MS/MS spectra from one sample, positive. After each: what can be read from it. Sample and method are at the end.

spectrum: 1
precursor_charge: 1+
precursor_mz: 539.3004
461.348:2.6
460.346:13.7
459.344:47.6 = C27H48NaO4+ (SO3 lost)
443.338:4.1
442.336:30.1
441.332:100.0 = C27H46NaO3+ (H2O4S lost)
Result: Ion C27H48NaO7S+, likely [M+Na]+ of C27H48O7S; structure open. Confidence 0.99. Retention time: 5.1 min.

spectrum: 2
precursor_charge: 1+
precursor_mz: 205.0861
190.050:3.9
150.024:18.6
149.022:100.0 = C8H5O3+ (C4H8 lost)
121.030:13.6 = C7H5O2+ (C5H8O lost)
112.988:2.7
Result: Composition C12H13O3+; not identified further. Confidence 0.99. Retention time: 6.3 min.
Possible structures for C12H14O4 [M+H-H2O]+ (probability): Monobutyl phthalate, CCCCOC(=O)c1ccccc1C(=O)O, p=0.42; something else, p=0.58

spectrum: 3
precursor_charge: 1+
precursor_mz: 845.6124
389.295:3.1
388.291:19.2
387.287:67.6 = C25H39O3+
371.284:4.3
370.280:28.0
369.277:100.0 = C25H37O2+
351.270:3.2
259.168:2.9
Result: Composition C50H85O10+; not identified further. Confidence 0.99. Retention time: 5.2 min.
Possible structures for C25H42O5 [2M+H]+ (probability): Cholic Acid, Methyl Ester, COC(=O)CCC(C)C1CCC2C3C(O)CC4CC(O)CCC4(C)C3CC(O)C12C, p=0.30; COC(=O)CCC(C)C1CC(O)C2C3C(O)CC4CC(O)CCC4(C)C3CCC12C, p=0.04; COC(=O)CCC(C)C1CCC2C3CCC4(O)CC(O)CCC4(C)C3CC(O)C12C, p=0.03; something else, p=0.63

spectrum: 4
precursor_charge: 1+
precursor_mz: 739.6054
737.508:2.7
737.462:3.5
737.401:2.0
393.298:2.5
383.310:3.0
382.296:18.6
381.296:100.0
380.277:2.7
379.279:17.7 = C21H40NaO4+
365.297:4.5
Result: Composition C42H84NaO8+; not identified further. Confidence 0.96. Retention time: 7.6 min.

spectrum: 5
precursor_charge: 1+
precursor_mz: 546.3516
546.350:9.6 = C26H54NNaO7P+ (precursor)
488.282:25.9
487.277:100.0 = C23H45NaO7P+ (C3H9N lost)
486.299:2.6
485.295:4.3
443.251:4.3 = C21H41NaO6P+
342.304:6.1
341.302:24.0 = C21H41O3+
184.071:4.9
164.994:2.7
146.981:28.5 = C2H5NaO4P+
142.939:2.5
105.111:3.2
104.107:43.4 = C5H14NO+
Result: [M+Na]+ of LPC 18:0, C26H54NO7P; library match, given at the level the spectrum supports. Retention time: 6.4 min.

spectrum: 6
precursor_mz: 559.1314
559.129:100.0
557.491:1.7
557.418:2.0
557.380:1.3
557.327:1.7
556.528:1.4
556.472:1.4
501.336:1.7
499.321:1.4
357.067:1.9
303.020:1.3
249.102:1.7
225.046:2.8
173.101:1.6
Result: No annotation. Retention time: 7.6 min.

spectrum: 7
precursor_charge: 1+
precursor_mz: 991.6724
991.675:6.1 = C48H101N2O14P2+ (precursor)
519.326:3.1
518.320:15.4
498.347:4.5
497.341:27.2
496.338:100.0
478.329:6.8
459.244:3.6
185.076:2.1
184.073:27.1 = C5H15NO4P+
104.107:15.3 = C5H14NO+
Result: Composition C48H101N2O14P2+; not identified further. Confidence 0.98. Retention time: 5.9 min.

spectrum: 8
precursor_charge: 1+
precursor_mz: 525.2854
463.335:2.5
446.332:9.1
445.328:25.7 = C26H46NaO4+ (SO3 lost)
429.331:2.7
428.323:30.6
427.315:100.0 = C26H44NaO3+ (H2O4S lost)
352.308:2.1
351.305:3.4
Result: Level 3: related to the [M+Na]+ ion of a known compound, CC(CCC(CCO)OS(=O)(=O)O)C1CCC2C3C(O)CC4CC(O)CCC4(C)C3CC(O)C12C, with -O (-15.9949 Da). That gives C26H46O7S ([M+Na]+). Probably one oxygen fewer (a deoxy form); the site is not known. The scaffold is a hypothesis. Retention time: 4.5 min.

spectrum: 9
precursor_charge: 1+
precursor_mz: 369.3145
351.307:74.5 = C26H39+ (H2O lost)
255.210:99.4 = C19H27+
254.204:56.4
253.197:55.5 = C19H25+
219.174:78.0 = C15H23O+
215.178:76.7 = C16H23+
213.164:72.3 = C16H21+
187.146:62.3
185.131:56.4 = C14H17+
161.134:78.4
159.117:65.1 = C12H15+
147.116:63.8 = C11H15+
145.101:88.4 = C11H13+
133.101:100.0 = C10H13+
Result: Best ion formula, uncertain: C26H41O+. Confidence 0.54. Retention time: 5.6 min.

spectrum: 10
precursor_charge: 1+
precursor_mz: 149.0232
149.022:88.6 = C8H5O3+ (precursor)
122.039:9.0
121.027:100.0 = C7H5O2+ (CO lost)
118.074:6.1
111.047:16.7
109.028:5.6
Result: Composition C8H5O3+; not identified further. Possibly formed in the source. Confidence 0.97. Retention time: 4.9 min.

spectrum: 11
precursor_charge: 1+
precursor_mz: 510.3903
510.389:24.1 = C26H57NO6P+ (precursor)
339.282:2.1
186.079:2.7
185.075:5.6
184.073:100.0 = C5H15NO4P+
155.013:2.3
125.001:22.4 = C2H6O4P+
105.110:4.6
104.106:75.6 = C5H14NO+
Result: C26H56NO6P, seen as [M+H]+: LPC O-18:0. Branching and the place of the chain on the backbone are not determined. Retention time: 6.6 min.

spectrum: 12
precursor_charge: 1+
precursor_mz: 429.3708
429.375:17.3 = C29H49O2+ (precursor)
226.949:15.5
219.141:20.2
205.122:25.5 = C13H17O2+
204.117:7.3
191.108:17.0 = C12H15O2+
187.109:7.5
177.090:24.9 = C11H13O2+
166.097:13.3
165.091:100.0 = C10H13O2+
164.113:7.6
163.112:18.9 = C11H15O+
158.966:39.4
149.095:18.8 = C10H13O+
Result: Composition C29H49O2+; not identified further. Confidence 0.95. Retention time: 8.8 min.

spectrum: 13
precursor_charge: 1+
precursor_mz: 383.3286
366.318:21.2
365.318:100.0 = C27H41+ (H2O lost)
255.208:34.8 = C19H27+
254.199:34.2
253.195:52.0 = C19H25+
227.178:50.0 = C17H23+
213.164:47.6 = C16H21+
199.148:33.0 = C15H19+
185.134:22.9
173.131:24.9 = C13H17+
171.119:22.0
159.117:32.9 = C12H15+
147.117:23.0 = C11H15+
145.100:33.2 = C11H13+
Result: Composition C27H43O+; not identified further. Likely class: Steroids and steroid derivatives. Confidence 1.00. Retention time: 5.1 min.

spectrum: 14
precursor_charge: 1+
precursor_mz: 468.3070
369.310:3.3
352.298:4.0
351.304:11.4 = C19H44O3P+
328.291:26.4
327.288:100.0 = C20H39O3+
296.297:18.4 = C19H38NO+
255.207:5.4
253.196:5.1 = C19H25+
213.163:3.7
159.114:4.5
155.010:3.7
133.101:3.0
124.013:3.0
109.098:5.5
Result: Fragments are those of a lysophosphatidylethanolamine. Mass fits LPE 17:0, C22H46NO7P, as [M+H]+. The spectrum gives chain length, not branching or attachment site. Retention time: 6.1 min.

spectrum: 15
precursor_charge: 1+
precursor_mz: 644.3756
561.336:7.7
560.334:20.8 = C28H51NO8P+ (CH8O4 lost)
542.321:9.5
349.238:7.6 = C21H33O4+
342.305:22.4
341.304:100.0 = C21H41O3+
317.203:12.2
294.072:6.8 = C10H17NO7P+
220.037:10.9
206.101:10.2 = C8H16NO5+
188.093:37.4 = C8H14NO4+
170.081:6.5 = C8H12NO3+
152.069:7.5
140.070:8.6 = C7H10NO2+
Result: Ion C29H59NO12P+, likely [M+H]+ of C29H58NO12P; structure open. Likely class: Glycerophospholipids. Confidence 0.92. Retention time: 6.2 min.
Possible structures for C29H58NO12P [M+H]+ (probability): CCCCCCCCCCCCCCCCCC(=O)OCC(O)COP(=O)(O)OCCNCC1(O)OCC(O)C(O)C1O, p=0.32; CCCCCCCCCCCCCCCCCC(=O)OC(CO)COP(=O)(O)OCCNCC1(O)OCC(O)C(O)C1O, p=0.17; something else, p=0.51

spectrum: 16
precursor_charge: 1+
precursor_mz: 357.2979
339.286:41.0 = C21H39O3+ (H2O lost)
265.251:78.6 = C18H33O+ (C3H8O3 lost)
247.242:78.0 = C18H31+
163.143:19.1
149.133:54.3 = C11H17+
135.116:100.0 = C10H15+
123.115:16.7
121.100:84.5 = C9H13+
111.115:22.8 = C8H15+
111.079:20.6
109.101:66.7 = C8H13+
107.086:40.8 = C8H11+
97.100:22.0 = C7H13+
95.085:66.9 = C7H11+
Result: C21H40O4, [M+H]+: MG 18:1 or an isomer (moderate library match). Retention time: 7.2 min.

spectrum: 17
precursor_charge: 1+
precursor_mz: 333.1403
284.107:7.1
283.106:18.0 = C16H15N2O3+ (CH6O2 lost)
255.112:27.5 = C15H15N2O2+ (C2H6O3 lost)
242.100:16.1
241.096:100.0 = C14H13N2O2+ (C3H8O3 lost)
240.090:19.1
229.096:14.3 = C13H13N2O2+
228.080:5.4
227.120:16.4
227.079:6.5
226.075:42.9
213.103:22.5 = C13H13N2O+
212.095:9.1
173.135:5.9
Result: Ion C17H21N2O5+, likely [M+H]+ of C17H20N2O5; structure open. Confidence 0.91. Retention time: 3.7 min.

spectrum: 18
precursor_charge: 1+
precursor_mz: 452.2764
381.273:20.0
338.284:14.2 = C17H41NO3P+
337.287:14.1 = C18H42O3P+
312.268:11.3
311.258:100.0 = C19H35O3+
281.228:11.6
280.262:29.9 = C18H34NO+
227.182:13.3
213.165:16.1 = C16H21+
201.168:14.5
184.070:15.3
107.084:15.3 = C8H11+
104.105:30.6 = C5H14NO+
95.088:12.2
Result: Composition C21H43NO7P+; not identified further. Likely class: Glycerophospholipids. Confidence 0.99. Retention time: 5.5 min.

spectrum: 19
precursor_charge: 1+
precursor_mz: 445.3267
428.322:27.3
427.319:100.0 = C28H43O3+ (H2O lost)
409.314:21.1
255.208:36.8 = C19H27+
253.194:29.9 = C19H25+
227.181:20.7 = C17H23+
213.163:36.1 = C16H21+
199.147:24.8 = C15H19+
173.132:27.9 = C13H17+
171.116:22.8 = C13H15+
161.134:20.6 = C12H17+
159.114:36.0
147.117:19.8 = C11H15+
145.101:36.9 = C11H13+
Result: Ion C28H45O4+, likely [M+H-2H2O]+ of C28H48O6; structure open. Confidence 0.94. Retention time: 5.3 min.

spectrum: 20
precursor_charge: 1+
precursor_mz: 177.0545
167.034:3.4
150.025:12.2
149.023:100.0 = C8H5O3+ (C2H4 lost)
148.973:2.5
122.030:4.4
121.028:41.7 = C7H5O2+ (C3H4O lost)
111.040:3.5
Result: Composition C10H9O3+; not identified further. Likely class: Benzene and substituted derivatives. Confidence 0.99. Retention time: 4.9 min.

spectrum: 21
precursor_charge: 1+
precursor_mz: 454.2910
314.275:18.5
313.271:100.0 = C19H37O3+
283.281:2.9
282.278:16.5 = C18H36NO+
239.236:3.6
155.011:3.6
109.101:2.2
98.984:2.2
Result: Lipid: LPE 16:0 (C21H44NO7P, [M+H]+). Branching and the place of the chain on the backbone are not determined. Retention time: 5.8 min.

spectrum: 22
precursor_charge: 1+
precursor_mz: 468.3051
352.311:12.0
351.305:29.7 = C19H44O3P+
255.209:10.0 = C19H27+
253.190:7.2 = C12H30O3P+
241.195:5.3 = C18H25+
227.177:7.1 = C17H23+
213.165:8.2 = C16H21+
185.132:7.4 = C14H17+
185.077:6.3
184.073:100.0 = C5H15NO4P+
171.115:5.4 = C13H15+
159.115:6.0 = C12H15+
135.118:5.2 = C10H15+
104.106:13.7 = C5H14NO+
Result: Level 3: LPC 14:0 | C22H46NO7P | [M+H]+. Retention time: 5.4 min.

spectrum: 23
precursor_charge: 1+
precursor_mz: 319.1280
283.106:10.1 = C16H15N2O3+ (2 H2O lost)
257.104:14.3
256.095:40.3 = C15H14NO3+ (CH5NO2 lost)
255.110:18.9
242.101:17.5 = C11H16NO5+ (C5H3N lost)
241.095:100.0
240.088:34.4 = C11H14NO5+ (C5H5N lost)
229.093:14.7
227.116:18.4 = C14H15N2O+ (C2H4O4 lost)
227.075:12.0
226.073:42.8
213.104:27.8 = C13H13N2O+
212.091:9.5 = C10H14NO4+
200.100:9.5
Result: Ion C16H19N2O5+, likely [M+H]+ of C16H18N2O5; structure open. Confidence 0.90. Retention time: 3.3 min.
Possible structures for C16H18N2O5 [M+H]+ (probability): C=CC1=C(C)C(O)(C=C2NC(=O)C(CCC(=O)O)=C2C)NC1=O, p=0.09; C=CC1=C(C)C(=O)NC1(O)C=C1NC(=O)C(CCC(=O)O)=C1C, p=0.08; C=CC1=C(C)C(=O)NC1=CC1(O)NC(=O)C(CCC(=O)O)=C1C, p=0.05; something else, p=0.78

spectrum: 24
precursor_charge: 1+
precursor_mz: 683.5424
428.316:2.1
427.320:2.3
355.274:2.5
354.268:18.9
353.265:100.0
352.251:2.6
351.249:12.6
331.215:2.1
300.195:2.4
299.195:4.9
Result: Composition C38H76NaO8+; not identified further. Confidence 0.95. Retention time: 7.0 min.

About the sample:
Source given for the study: animalia
Mass spectrometer: maXis
Preparation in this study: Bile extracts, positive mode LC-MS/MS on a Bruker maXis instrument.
Material: bile
Method: positive mode LC-MS/MS, maXis
Study: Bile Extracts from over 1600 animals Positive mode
Keywords: Bile Acids, Animals, Bile Salts
